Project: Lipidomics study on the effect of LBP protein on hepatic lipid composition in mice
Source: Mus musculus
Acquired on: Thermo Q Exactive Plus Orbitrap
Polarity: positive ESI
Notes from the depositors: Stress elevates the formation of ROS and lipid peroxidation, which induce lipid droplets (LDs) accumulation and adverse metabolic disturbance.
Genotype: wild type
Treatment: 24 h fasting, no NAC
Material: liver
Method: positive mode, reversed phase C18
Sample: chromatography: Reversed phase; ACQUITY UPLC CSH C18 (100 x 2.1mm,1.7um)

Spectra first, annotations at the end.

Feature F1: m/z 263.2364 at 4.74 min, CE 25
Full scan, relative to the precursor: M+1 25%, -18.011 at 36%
#1 (81.0703 279) [C6H9+]
#2 (83.0860 63) [C6H11+]
#3 (93.0703 69) [C7H9+]
#4 (95.0859 257) [C7H11+]
#5 (107.0856 84) [C8H11+]
#6 (109.1014 189) [C8H13+]
#7 (119.0854 88) [C9H11+]
#8 (121.1010 129) [C9H13+]
#9 (123.1168 156) [C9H15+]
#10 (133.1010 136) [C10H13+]
#11 (135.1166 108) [C10H15+]
#12 (137.1323 79) [C10H17+]
#13 (147.1165 114) [C11H15+]
#14 (149.1323 112) [C11H17+]
#15 (151.1478 55) [C11H19+]
#16 (161.1323 140) [C12H17+]
#17 (163.1478 86) [C12H19+]
#18 (165.1638 75) [C12H21+ loss of C6H10O]
#19 (175.1478 94) [C13H19+ loss of C5H12O]
#20 (189.1636 53) [C14H21+ loss of C4H10O]
#21 (245.2259 599) [C18H29+ loss of H2O]
#22 (263.2362 999) [precursor]
Feature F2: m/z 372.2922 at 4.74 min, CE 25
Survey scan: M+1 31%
#1 (76.0219 36) [C2H6NS+]
#2 (81.0703 58) [C6H9+]
#3 (83.0861 53) [C6H11+]
#4 (87.0268 42) [C4H7S+]
#5 (88.0397 13) [C3H6NO2+]
#6 (93.0700 14) [C7H9+]
#7 (95.0857 76) [C7H11+]
#8 (97.1013 69) [C7H13+]
#9 (101.0418 27) [C5H9S+]
#10 (109.1014 59) [C8H13+]
#11 (111.1166 31) [C8H15+]
#12 (123.1167 23) [C9H15+]
#13 (129.0542 21)
#14 (137.1320 13) [C10H17+]
#15 (145.0315 14) [C6H9O2S+]
#16 (147.0652 26)
#17 (228.8298 18)
#18 (268.2993 248) [C18H38N+]
#19 (283.2450 54) [C18H35S+ loss of C3H7NO2]
#20 (326.2863 160)
#21 (355.2654 100)
#22 (372.2921 999) [precursor]
Feature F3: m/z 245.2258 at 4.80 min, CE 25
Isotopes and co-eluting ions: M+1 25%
#1 (81.0704 72) [C6H9+]
#2 (91.0541 33) [C7H7+]
#3 (95.0856 90) [C7H11+]
#4 (97.1012 51) [C7H13+]
#5 (105.0700 63) [C8H9+]
#6 (107.0853 53) [C8H11+]
#7 (119.0854 103) [C9H11+]
#8 (121.1010 87) [C9H13+]
#9 (123.1166 56) [C9H15+]
#10 (125.0956 38)
#11 (133.1009 163) [C10H13+]
#12 (135.1164 52) [C10H15+]
#13 (147.1171 143) [C11H15+ loss of C7H14]
#14 (149.1323 65) [C11H17+ loss of C7H12]
#15 (161.1318 185) [C12H17+ loss of C6H12]
#16 (163.1474 72) [C12H19+ loss of C6H10]
#17 (168.0409 34)
#18 (175.1476 120) [C13H19+ loss of C5H10]
#19 (189.1109 34)
#20 (189.1633 67) [C14H21+ loss of C4H8]
#21 (203.1818 35)
#22 (245.2259 999) [precursor]
Feature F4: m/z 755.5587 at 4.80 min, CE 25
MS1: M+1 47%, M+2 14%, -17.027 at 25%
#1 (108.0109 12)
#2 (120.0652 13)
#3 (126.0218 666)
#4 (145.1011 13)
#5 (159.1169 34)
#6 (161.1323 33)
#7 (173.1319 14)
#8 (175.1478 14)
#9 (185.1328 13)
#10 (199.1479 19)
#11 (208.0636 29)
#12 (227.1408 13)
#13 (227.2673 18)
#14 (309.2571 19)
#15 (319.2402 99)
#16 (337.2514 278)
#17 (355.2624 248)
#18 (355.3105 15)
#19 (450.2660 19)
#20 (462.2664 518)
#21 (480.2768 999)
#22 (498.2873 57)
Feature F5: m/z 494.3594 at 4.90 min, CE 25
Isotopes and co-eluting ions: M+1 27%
#1 (104.1072 42) [C5H14NO+]
#2 (155.0102 69) [C3H8O5P+]
#3 (179.7960 13)
#4 (184.0727 59) [C5H15NO4P+]
#5 (198.0522 17)
#6 (209.8339 13)
#7 (301.2303 30)
#8 (322.3088 18)
#9 (322.3460 999) [C22H44N+]
#10 (340.3565 492) [C22H46NO+]
#11 (340.4048 16)
#12 (406.4034 24)
#13 (420.3234 96) [C22H47NO4P+ loss of C3H6O2]
#14 (449.3531 45)
#15 (476.3494 307) [C25H51NO5P+ loss of H2O]
#16 (476.4259 19)
#17 (477.4800 44)
#18 (494.3603 508) [precursor]
Feature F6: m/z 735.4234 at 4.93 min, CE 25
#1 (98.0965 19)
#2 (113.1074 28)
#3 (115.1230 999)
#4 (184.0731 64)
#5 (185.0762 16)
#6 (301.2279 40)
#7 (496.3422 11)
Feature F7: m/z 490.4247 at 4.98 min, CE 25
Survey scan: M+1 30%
#1 (165.0906 999) [C10H13O2+]
#2 (179.1061 16)
#3 (205.1222 27)
#4 (429.3700 50)
Feature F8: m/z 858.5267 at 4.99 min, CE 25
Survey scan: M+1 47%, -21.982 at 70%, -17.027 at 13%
#1 (79.0547 85) [C6H7+]
#2 (81.0703 59) [C6H9+]
#3 (86.0969 78) [C5H12N+]
#4 (91.0546 99) [C7H7+]
#5 (93.0704 108) [C7H9+]
#6 (95.0860 80) [C7H11+]
#7 (105.0704 59) [C8H9+]
#8 (107.0859 82) [C8H11+]
#9 (117.0703 60) [C9H9+]
#10 (119.0857 81) [C9H11+]
#11 (121.1012 66) [C9H13+]
#12 (129.0547 50) [C6H9O3+]
#13 (131.0856 115) [C10H11+]
#14 (145.1010 76) [C11H13+]
#15 (159.1165 68) [C12H15+]
#16 (184.0729 866) [C5H15NO4P+]
#17 (201.1633 52) [C15H21+]
#18 (301.2238 51)
#19 (359.2573 701) [C23H35O3+]
#20 (385.2726 999)
#21 (675.4510 184)
#22 (799.4442 91)
Feature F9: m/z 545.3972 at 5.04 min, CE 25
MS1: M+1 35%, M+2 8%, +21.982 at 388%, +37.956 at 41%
#1 (78.0373 18)
#2 (95.0854 18)
#3 (102.0373 42) [C4H8NS+]
#4 (104.1072 39)
#5 (109.1009 18)
#6 (114.0371 43) [C5H8NS+]
#7 (120.0475 20)
#8 (131.0634 43) [C5H11N2S+]
#9 (132.0476 81) [C5H10NOS+]
#10 (149.0740 586) [C5H13N2OS+]
#11 (159.0583 31)
#12 (184.0730 224) [C9H12O4+•]
#13 (184.0952 20)
#14 (185.0764 45)
#15 (261.1263 106) [C11H21N2O3S+]
#16 (267.2678 86) [C18H35O+]
#17 (296.2938 62)
#18 (338.3044 824)
#19 (344.2976 18)
#20 (415.3342 999)
#21 (486.2679 44)
#22 (527.3870 728) [C29H55N2O4S+ loss of H2O]
Feature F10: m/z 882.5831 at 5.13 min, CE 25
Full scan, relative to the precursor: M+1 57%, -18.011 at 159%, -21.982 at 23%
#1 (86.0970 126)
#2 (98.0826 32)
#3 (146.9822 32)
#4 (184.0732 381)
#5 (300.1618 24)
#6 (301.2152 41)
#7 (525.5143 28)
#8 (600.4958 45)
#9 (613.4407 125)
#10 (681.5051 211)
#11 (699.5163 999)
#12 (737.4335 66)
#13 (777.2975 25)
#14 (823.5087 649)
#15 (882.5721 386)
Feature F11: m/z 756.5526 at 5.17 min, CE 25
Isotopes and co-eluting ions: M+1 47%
#1 (86.0969 44) [C5H12N+]
#2 (124.9998 19)
#3 (126.0219 11)
#4 (184.0730 999) [C5H15NO4P+]
#5 (480.2755 13)
#6 (481.2793 13)
#7 (756.5436 69)
Feature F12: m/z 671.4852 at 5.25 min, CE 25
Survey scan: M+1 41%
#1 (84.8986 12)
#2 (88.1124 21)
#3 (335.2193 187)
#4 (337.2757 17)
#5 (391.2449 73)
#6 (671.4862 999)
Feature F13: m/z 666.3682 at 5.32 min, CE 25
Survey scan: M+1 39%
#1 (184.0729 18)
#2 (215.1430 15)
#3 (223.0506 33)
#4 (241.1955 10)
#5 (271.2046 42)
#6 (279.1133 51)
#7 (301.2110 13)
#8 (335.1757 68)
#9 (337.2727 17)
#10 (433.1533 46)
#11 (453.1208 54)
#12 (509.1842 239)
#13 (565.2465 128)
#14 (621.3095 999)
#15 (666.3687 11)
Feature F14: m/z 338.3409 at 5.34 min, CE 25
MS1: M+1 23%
#1 (81.0705 117) [C6H9+]
#2 (83.0860 131) [C6H11+]
#3 (95.0857 95) [C7H11+]
#4 (97.1015 163) [C7H13+]
#5 (100.0762 67) [C5H10NO+]
#6 (109.1015 50) [C8H13+]
#7 (111.1172 90) [C8H15+]
#8 (114.0915 65) [C6H12NO+]
#9 (121.1013 61) [C9H13+]
#10 (123.1162 58) [C9H15+]
#11 (134.9249 45)
#12 (135.1166 84) [C10H15+]
#13 (149.1320 46) [C11H17+]
#14 (152.0965 51)
#15 (282.2791 79) [C18H36NO+ loss of C4H8]
#16 (290.7754 45)
#17 (303.3037 150)
#18 (321.3141 127)
#19 (338.3412 999) [precursor]
Feature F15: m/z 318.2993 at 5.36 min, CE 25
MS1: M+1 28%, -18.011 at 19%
#1 (81.9589 17)
#2 (176.8450 19)
#3 (256.2632 138) [C16H34NO+ loss of C2H6O2]
#4 (301.2351 23)
#5 (318.2996 999) [precursor]
Feature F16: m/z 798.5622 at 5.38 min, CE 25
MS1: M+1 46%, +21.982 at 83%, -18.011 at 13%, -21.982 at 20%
#1 (86.0969 48) [C5H12N+]
#2 (104.1072 10)
#3 (124.9997 21)
#4 (184.0729 999) [C5H15NO4P+]
#5 (301.2205 13)
#6 (615.4885 30)
#7 (739.4766 18)
#8 (798.5616 111) [precursor]
Feature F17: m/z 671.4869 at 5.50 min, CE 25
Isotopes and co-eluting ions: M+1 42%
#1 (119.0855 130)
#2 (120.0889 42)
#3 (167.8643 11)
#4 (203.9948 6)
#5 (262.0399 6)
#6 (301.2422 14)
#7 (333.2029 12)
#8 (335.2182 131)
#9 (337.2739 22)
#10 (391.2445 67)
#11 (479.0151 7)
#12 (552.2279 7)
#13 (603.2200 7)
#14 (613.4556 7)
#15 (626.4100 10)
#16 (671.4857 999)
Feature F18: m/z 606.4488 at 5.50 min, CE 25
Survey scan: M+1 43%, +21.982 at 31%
#1 (86.0967 73) [C5H12N+]
#2 (95.0491 12)
#3 (104.1071 734) [C5H14NO+]
#4 (109.1014 22)
#5 (116.9730 10)
#6 (120.8781 10)
#7 (125.0001 11)
#8 (184.0729 999) [C5H15NO4P+]
#9 (258.1110 28)
#10 (363.9989 12)
#11 (423.3832 19)
#12 (588.4380 141) [C32H63NO6P+ loss of H2O]
#13 (606.4542 494) [precursor]
Feature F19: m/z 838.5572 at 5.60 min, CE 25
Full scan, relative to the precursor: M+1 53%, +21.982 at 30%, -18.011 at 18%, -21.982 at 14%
#1 (86.0968 53) [C5H12N+]
#2 (124.9997 23)
#3 (184.0729 999) [C5H15NO4P+]
#4 (655.4912 12)
#5 (752.4832 13)
#6 (804.5522 16)
Feature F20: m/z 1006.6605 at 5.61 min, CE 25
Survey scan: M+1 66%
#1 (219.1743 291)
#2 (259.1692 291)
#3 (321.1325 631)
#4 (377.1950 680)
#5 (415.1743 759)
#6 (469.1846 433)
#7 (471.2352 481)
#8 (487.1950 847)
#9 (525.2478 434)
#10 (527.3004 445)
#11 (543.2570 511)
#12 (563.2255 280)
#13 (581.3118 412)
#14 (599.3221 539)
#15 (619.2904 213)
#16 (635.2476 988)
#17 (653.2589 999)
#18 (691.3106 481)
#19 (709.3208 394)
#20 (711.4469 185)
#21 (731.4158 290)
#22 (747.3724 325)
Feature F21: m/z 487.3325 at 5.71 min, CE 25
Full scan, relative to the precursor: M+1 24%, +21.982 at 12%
#1 (84.8817 11)
#2 (103.9670 10)
#3 (115.1361 10)
#4 (168.0425 13)
#5 (319.1444 128)
#6 (375.1515 22)
#7 (375.2074 999) [C22H32O3P+]
#8 (431.2698 453) [C26H40O3P+ loss of C4H8]
#9 (487.3315 103) [precursor]
Feature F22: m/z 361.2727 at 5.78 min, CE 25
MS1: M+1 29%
#1 (79.0546 474) [C6H7+]
#2 (81.0703 661) [C6H9+]
#3 (91.0545 612) [C7H7+]
#4 (93.0701 648) [C7H9+]
#5 (95.0858 620) [C7H11+]
#6 (97.0650 184) [C6H9O+]
#7 (105.0700 483) [C8H9+]
#8 (107.0856 373) [C8H11+]
#9 (109.1012 236) [C8H13+]
#10 (117.0698 228) [C9H9+]
#11 (119.0855 660) [C9H11+]
#12 (121.1011 391) [C9H13+]
#13 (129.0544 411) [C6H9O3+]
#14 (131.0854 280) [C10H11+]
#15 (133.1008 483) [C10H13+]
#16 (135.1166 190) [C10H15+]
#17 (145.1007 167) [C11H13+]
#18 (147.1164 254) [C11H15+]
#19 (157.1009 182) [C12H13+]
#20 (171.1160 178)
#21 (203.1788 452) [C15H23+]
#22 (361.2718 999) [precursor]
Feature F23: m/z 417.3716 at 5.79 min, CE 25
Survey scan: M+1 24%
#1 (119.0855 17)
#2 (120.0886 12)
#3 (137.0594 999) [C8H9O2+]
#4 (301.2192 11)
#5 (417.3716 158) [precursor]
Feature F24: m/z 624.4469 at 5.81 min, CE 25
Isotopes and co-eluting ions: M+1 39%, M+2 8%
#1 (81.0702 12)
#2 (83.0861 29)
#3 (85.1014 20)
#4 (95.0493 18)
#5 (95.0858 19)
#6 (97.1013 37)
#7 (109.1011 19)
#8 (111.1169 47) [C8H15+]
#9 (123.1172 15)
#10 (125.1324 22)
#11 (137.0960 11)
#12 (141.0180 65) [C6H5O4+]
#13 (165.0907 999) [C10H13O2+]
#14 (165.1254 21)
#15 (184.0731 29)
#16 (301.2411 12)
#17 (429.3731 13)
#18 (431.3874 413) [C29H51O2+]
Feature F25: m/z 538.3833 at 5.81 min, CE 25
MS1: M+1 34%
#1 (81.0700 21)
#2 (85.1013 21)
#3 (92.9152 15)
#4 (95.0855 24)
#5 (104.1073 119) [C5H14NO+]
#6 (109.1015 22)
#7 (142.0262 209) [C2H9NO4P+]
#8 (155.0096 61)
#9 (168.0572 15)
#10 (184.0734 124) [C5H15NO4P+]
#11 (216.0632 26)
#12 (264.2680 25)
#13 (299.0602 27)
#14 (301.0581 19)
#15 (301.2122 24)
#16 (301.2450 26)
#17 (366.3731 71) [C24H48NO+]
#18 (397.3670 999) [C25H49O3+]
#19 (477.3350 36)
#20 (520.3679 23)
#21 (538.3883 72) [precursor]

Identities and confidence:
F1 (263.2364): Composition C18H31O+; not identified further. Class: Fatty Acyls. May be an in-source fragment. Confidence 1.00.
F2 (372.2922): Likely formula C21H41NO2S ([M+H]+, ion C21H42NO2S+). Class: Carboxylic acids and derivatives.
Structure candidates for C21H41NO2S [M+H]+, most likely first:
- CCCCCCCCCCCCCCCCCC1NC(C(=O)O)CS1 (in silico), p=0.22
- not listed, p=0.78
F3 (245.2258): Composition C18H29+; not identified further. Confidence 1.00.
Structure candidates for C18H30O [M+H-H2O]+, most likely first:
- octadeca-7,9,12,15-tetraen-6-ol, CCC=CCC=CCC=CC=CC(O)CCCCC, p=0.26
- octadeca-3,6,10,12-tetraen-9-ol, CCC=CCC=CCC(O)C=CC=CCCCCC, p=0.06
- octadeca-4,6,9,12-tetraen-3-ol, CCCCCC=CCC=CCC=CC=CC(O)CC, p=0.04
- not listed, p=0.64
F4 (755.5587): No confident match or formula.
F5 (494.3594): [M+H]+ of LPE O-20:1, C25H52NO6P. Confidence 0.90.
F6 (735.4234): No confident match or formula.
F7 (490.4247): Composition C31H56NO3+; not identified further. Class: Prenol lipids. Confidence 0.96.
F8 (858.5267): Likely formula C48H76NO10P ([M+H]+, ion C48H77NO10P+). Confidence 0.95.
F9 (545.3972): Likely formula C29H56N2O5S ([M+H]+, ion C29H57N2O5S+). Confidence 0.92.
Structure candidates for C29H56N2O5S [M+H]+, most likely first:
- CCCCCCCCCCCCCCCCCC(=O)SCCNC(=O)CCNC(=O)C(O)C(C)(C)CO (in silico), p=0.21
- not listed, p=0.79
F10 (882.5831): Unassigned.
F11 (756.5526): Lipid: PC 34:3 (C42H78NO8P, [M+H]+).
F12 (671.4852): Unknown.
F13 (666.3682): No confident match or formula.
F14 (338.3409): [M+H]+ of FA 22:1 amide, C22H43NO. Confidence 0.95.
F15 (318.2993): Composition C18H40NO3+; not identified further.
F16 (798.5622): [M+H]+ of PC 36:4;O, C44H80NO9P. Confidence 0.98.
F17 (671.4869): Not annotated.
F18 (606.4488): [M+H]+ of LPC 24:1, C32H64NO7P (rule-based lipid annotation).
F19 (838.5572): Composition C46H81NO10P+; not identified further. Confidence 0.97.
F20 (1006.6605): Unassigned.
F21 (487.3325): Likely formula C30H47O3P ([M+H]+, ion C30H48O3P+). Confidence 0.97.
Structure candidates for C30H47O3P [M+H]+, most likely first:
- CCP(=O)(Oc1ccc(C(C)(C)C)cc1C(C)(C)C)Oc1ccc(C(C)(C)C)cc1C(C)(C)C (in silico), p=0.08
- bis(2,4-ditert-butyl-6-methylphenyl) hydrogen phosphite, Cc1cc(C(C)(C)C)cc(C(C)(C)C)c1OP(O)Oc1c(C)cc(C(C)(C)C)cc1C(C)(C)C, p=0.06
- bis(2,4-ditert-butylphenyl) ethyl phosphite, CCOP(Oc1ccc(C(C)(C)C)cc1C(C)(C)C)Oc1ccc(C(C)(C)C)cc1C(C)(C)C, p=0.04
- bis(2,6-ditert-butyl-4-methylphenyl) hydrogen phosphite, Cc1cc(C(C)(C)C)c(OP(O)Oc2c(C(C)(C)C)cc(C)cc2C(C)(C)C)c(C(C)(C)C)c1, p=0.04
- not listed, p=0.78
F22 (361.2727): [M+H]+ of *OCC1CO1 with * = one 20:4 acyl chain, C23H36O3; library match, given at the level the spectrum supports.
F23 (417.3716): Composition C28H49O2+; not identified further. Confidence 0.99.
Structure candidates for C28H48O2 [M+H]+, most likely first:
- Beta-tocopherol, Cc1cc(O)c(C)c2c1OC(C)(CCCC(C)CCCC(C)CCCC(C)C)CC2, p=0.11
- not listed, p=0.89
F24 (624.4469): Likely formula C35H58O8 ([M+NH4]+, ion C35H62NO8+). Confidence 0.99.
Structure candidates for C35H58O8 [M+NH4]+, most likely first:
- Cc1c(C)c2c(c(C)c1OC1OC(C(=O)O)C(O)C(O)C1O)CCC(C)(CCCC(C)CCCC(C)CCCC(C)C)O2 (in silico), p=0.21
- not listed, p=0.79
F25 (538.3833): Composition C27H57NO7P+; not identified further. Class: Glycerophospholipids. Confidence 1.00.
